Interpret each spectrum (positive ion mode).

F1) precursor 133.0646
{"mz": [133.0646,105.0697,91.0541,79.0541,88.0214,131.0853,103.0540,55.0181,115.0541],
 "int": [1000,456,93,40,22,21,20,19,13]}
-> Ion formula C9H9O+; adduct and structure open. Estimated probability 1.00. RT = 9.0 min

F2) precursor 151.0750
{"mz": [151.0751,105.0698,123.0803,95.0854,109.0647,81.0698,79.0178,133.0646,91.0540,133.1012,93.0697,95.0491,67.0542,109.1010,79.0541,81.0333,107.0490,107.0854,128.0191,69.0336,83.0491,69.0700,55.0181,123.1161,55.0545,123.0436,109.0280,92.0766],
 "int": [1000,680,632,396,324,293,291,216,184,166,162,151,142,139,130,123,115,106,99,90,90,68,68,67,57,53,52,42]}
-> Ion formula C9H11O2+; adduct and structure open. May be an in-source fragment. Estimated probability 1.00. RT = 9.1 min

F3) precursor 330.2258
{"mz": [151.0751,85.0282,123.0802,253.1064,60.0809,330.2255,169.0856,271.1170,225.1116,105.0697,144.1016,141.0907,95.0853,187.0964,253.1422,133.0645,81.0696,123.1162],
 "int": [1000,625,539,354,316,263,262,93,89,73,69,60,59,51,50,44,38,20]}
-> Lipid: CAR 10:1;O (C17H31NO5, [M+H]+). RT = 9.2 min

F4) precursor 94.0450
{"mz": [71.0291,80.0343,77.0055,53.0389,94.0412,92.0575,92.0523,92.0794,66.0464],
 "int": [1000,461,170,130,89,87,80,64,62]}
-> Unassigned. RT = 9.2 min

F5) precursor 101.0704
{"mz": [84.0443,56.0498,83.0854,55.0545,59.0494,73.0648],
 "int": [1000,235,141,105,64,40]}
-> C4H9N2O+; most likely C4H8N2O as [M+H]+. No structure assigned. Estimated probability 0.82. RT = 9.3 min

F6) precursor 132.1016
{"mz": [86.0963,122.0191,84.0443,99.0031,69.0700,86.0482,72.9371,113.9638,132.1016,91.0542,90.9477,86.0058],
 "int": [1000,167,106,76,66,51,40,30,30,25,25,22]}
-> C6H14NO2+; most likely C6H13NO2 as [M+H]+. No structure assigned. Likely class: Carboxylic acids and derivatives. Estimated probability 0.96. RT = 9.3 min.
Possible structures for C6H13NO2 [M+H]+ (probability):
- Leucine, CC(C)CC(N)C(=O)O, p=0.29
- Isoleucine, CCC(C)C(N)C(=O)O, p=0.13
- Norleucine, CCCCC(N)C(=O)O, p=0.03
- something else, p=0.55

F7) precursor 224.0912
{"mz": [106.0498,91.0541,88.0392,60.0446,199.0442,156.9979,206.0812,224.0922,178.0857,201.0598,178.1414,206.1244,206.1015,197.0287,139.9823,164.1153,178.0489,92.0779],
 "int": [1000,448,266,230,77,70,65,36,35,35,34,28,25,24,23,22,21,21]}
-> C11H14NO4+; most likely C11H13NO4 as [M+H]+. No structure assigned. Likely class: Carboxylic acids and derivatives. Estimated probability 0.97. RT = 9.4 min.
Possible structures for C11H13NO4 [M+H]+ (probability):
- phenylacetylserine, O=C(Cc1ccccc1)NC(CO)C(=O)O, p=0.22
- something else, p=0.78

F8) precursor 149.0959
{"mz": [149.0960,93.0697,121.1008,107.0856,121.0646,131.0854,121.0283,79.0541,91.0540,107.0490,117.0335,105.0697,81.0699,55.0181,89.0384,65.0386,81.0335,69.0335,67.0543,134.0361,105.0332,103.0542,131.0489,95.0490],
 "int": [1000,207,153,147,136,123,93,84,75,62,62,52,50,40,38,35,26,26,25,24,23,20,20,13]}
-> Ion formula C10H13O+; adduct and structure open. Estimated probability 1.00. RT = 9.4 min

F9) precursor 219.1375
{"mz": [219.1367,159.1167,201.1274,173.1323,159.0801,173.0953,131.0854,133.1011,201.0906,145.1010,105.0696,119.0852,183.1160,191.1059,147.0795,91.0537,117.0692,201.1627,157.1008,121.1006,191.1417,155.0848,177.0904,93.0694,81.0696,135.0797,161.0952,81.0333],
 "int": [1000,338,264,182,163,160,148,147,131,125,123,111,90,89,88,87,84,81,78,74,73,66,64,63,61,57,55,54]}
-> Precursor ion composition C14H19O2+; no structure assigned. RT = 9.5 min

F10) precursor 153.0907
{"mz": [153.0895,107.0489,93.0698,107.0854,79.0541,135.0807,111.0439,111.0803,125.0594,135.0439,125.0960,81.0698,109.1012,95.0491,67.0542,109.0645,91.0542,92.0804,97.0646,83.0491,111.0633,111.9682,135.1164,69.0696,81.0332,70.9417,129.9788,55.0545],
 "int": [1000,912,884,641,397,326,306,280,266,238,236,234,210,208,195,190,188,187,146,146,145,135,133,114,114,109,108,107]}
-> Ion formula C9H13O2+; adduct and structure open. Estimated probability 1.00. RT = 9.5 min

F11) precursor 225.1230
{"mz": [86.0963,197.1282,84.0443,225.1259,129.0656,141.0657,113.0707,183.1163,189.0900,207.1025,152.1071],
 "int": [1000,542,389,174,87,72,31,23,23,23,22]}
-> Ion formula C11H17N2O3+; adduct and structure open. Likely class: Carboxylic acids and derivatives. Estimated probability 1.00. RT = 9.5 min.
Possible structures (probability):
- Pyroglutamylleucine, CC(C)CC(NC(=O)C1CCC(=O)N1)C(=O)O as [M+H-H2O]+, p=0.14
- CC(C)CC1NC(=O)C(CCC(=O)O)NC1=O as [M+H-H2O]+, p=0.13
- CC(C)CC1NC(=O)C2CC(=O)CN2C1=O as [M+H]+ (in silico), p=0.03
- something else, p=0.70

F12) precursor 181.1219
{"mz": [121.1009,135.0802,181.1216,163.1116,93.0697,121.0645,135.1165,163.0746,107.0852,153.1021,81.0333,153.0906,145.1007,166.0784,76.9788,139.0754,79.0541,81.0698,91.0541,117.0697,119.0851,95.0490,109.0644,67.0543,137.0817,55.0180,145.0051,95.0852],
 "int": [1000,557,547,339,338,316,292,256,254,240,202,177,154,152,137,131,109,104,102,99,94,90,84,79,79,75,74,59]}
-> Ion formula C11H17O2+; adduct and structure open. Estimated probability 1.00. RT = 9.5 min

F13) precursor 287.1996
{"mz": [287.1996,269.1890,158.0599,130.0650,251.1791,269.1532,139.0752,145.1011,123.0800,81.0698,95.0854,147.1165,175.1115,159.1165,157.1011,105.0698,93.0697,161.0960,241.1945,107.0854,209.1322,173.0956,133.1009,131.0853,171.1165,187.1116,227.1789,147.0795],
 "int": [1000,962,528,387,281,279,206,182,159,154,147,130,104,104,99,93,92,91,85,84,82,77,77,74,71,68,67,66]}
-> Ion formula C19H27O2+; adduct and structure open. Estimated probability 0.99. RT = 9.5 min

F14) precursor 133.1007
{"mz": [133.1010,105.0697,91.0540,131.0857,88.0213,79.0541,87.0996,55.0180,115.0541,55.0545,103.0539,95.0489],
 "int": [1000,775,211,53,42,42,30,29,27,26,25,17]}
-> Ion formula C10H13+; adduct and structure open. Estimated probability 1.00. RT = 9.6 min

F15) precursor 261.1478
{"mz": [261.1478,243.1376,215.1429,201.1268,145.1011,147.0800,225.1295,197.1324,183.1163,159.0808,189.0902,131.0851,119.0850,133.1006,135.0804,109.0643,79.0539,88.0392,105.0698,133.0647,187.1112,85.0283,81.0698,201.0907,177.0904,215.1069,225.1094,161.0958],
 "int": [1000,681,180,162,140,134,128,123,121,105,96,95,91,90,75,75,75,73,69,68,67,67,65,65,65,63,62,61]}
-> Ion formula C16H21O3+; adduct and structure open. Estimated probability 1.00. RT = 9.6 min

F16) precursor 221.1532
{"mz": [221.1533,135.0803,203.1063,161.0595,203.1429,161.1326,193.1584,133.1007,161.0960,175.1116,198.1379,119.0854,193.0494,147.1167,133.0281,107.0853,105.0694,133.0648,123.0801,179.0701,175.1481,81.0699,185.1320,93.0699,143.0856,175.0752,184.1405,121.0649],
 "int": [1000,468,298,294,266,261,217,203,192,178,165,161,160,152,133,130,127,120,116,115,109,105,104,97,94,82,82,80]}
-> Ion formula C14H21O2+; adduct and structure open. Estimated probability 1.00. RT = 9.6 min

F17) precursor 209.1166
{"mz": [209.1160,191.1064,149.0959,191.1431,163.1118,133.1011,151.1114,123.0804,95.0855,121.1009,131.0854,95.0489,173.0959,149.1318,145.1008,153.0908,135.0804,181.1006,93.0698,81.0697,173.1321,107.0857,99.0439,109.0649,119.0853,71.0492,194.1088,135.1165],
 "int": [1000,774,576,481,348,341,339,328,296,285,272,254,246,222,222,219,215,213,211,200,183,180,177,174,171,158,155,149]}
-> Ion formula C12H17O3+; adduct and structure open. Estimated probability 0.99. RT = 9.6 min

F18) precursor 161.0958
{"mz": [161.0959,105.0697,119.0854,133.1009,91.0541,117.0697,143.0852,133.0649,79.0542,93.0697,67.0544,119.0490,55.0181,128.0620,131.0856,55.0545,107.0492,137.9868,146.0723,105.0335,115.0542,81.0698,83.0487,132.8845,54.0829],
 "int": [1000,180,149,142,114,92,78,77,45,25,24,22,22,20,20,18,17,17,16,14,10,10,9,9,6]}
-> Ion formula C11H13O+; adduct and structure open. Estimated probability 1.00. Possibly an in-source product of F16. RT = 9.6 min

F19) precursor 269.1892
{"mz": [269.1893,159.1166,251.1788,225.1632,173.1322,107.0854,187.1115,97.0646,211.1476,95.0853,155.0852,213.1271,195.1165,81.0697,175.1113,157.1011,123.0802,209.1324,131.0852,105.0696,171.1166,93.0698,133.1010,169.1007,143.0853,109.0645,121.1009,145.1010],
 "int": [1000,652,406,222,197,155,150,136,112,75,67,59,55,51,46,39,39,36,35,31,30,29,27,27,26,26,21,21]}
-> Ion formula C19H25O+; adduct and structure open. Likely class: Steroids and steroid derivatives. Estimated probability 1.00. RT = 9.6 min

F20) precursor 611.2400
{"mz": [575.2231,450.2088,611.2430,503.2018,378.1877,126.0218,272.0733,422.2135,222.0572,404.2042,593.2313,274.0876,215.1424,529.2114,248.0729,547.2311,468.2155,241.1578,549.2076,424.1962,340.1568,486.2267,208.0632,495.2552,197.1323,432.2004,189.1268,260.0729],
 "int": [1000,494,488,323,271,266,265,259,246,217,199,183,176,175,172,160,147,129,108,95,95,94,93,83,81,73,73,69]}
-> Not annotated. RT = 9.6 min

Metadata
Species: Homo sapiens
Preparation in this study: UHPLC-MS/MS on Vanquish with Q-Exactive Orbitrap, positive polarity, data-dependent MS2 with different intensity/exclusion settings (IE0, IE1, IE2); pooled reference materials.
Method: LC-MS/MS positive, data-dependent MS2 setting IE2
Material: meconium
Study: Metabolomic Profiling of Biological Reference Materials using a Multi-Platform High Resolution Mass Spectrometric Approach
